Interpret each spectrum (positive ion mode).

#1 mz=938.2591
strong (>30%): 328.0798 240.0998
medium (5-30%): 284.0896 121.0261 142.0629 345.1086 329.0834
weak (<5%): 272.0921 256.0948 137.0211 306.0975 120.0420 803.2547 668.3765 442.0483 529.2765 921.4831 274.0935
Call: Not annotated. RT = 258 s

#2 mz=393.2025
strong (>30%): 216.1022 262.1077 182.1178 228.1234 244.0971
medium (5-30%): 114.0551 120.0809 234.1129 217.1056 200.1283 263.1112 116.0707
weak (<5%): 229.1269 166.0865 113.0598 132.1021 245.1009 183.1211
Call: Likely formula C20H28N2O6 ([M+H]+, ion C20H29N2O6+). (p = 0.99). RT = 259 s.
Annotated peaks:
  262.1077 = C14H16NO4+
  244.0971 = C14H14NO3+
  234.1129 = C13H16NO3+
  228.1234 = C11H18NO4+
  216.1022 = C13H14NO2+
  200.1283 = C10H18NO3+
  182.1178 = C10H16NO2+
  120.0809 = C8H10N+
  116.0707 = C5H10NO2+
  114.0551 = C5H8NO2+

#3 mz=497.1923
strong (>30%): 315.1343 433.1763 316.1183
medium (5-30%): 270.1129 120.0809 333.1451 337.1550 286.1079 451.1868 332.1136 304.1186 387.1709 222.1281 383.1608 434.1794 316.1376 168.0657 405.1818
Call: The ion is C26H29N2O8+. (p = 0.91). RT = 260 s.
Annotated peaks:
  451.1868 = C25H27N2O6+
  433.1763 = C25H25N2O5+
  405.1818 = C24H25N2O4+
  387.1709 = C24H23N2O3+
  383.1608 = C21H23N2O5+
  337.1550 = C20H21N2O3+
  333.1451 = C17H21N2O5+
  332.1136 = C17H18NO6+
  316.1183 = C17H18NO5+
  315.1343 = C17H19N2O4+
  304.1186 = C16H18NO5+
  286.1079 = C16H16NO4+
  270.1129 = C16H16NO3+
  222.1281 = C16H16N+
  168.0657 = C8H10NO3+
  120.0809 = C8H10N+

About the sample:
Sample origin: Streptomyces sp. OK210
MS platform: Q Exactive
Medium: R2A
Strain: Streptomyces sp. OK210
Method: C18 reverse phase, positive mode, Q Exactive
Material: culture supernatant
Extract: methanol-water (1:1)
Study: Populus trees 153 microbial isolates
Tags: Populus tree, Plant-microbiome
Repository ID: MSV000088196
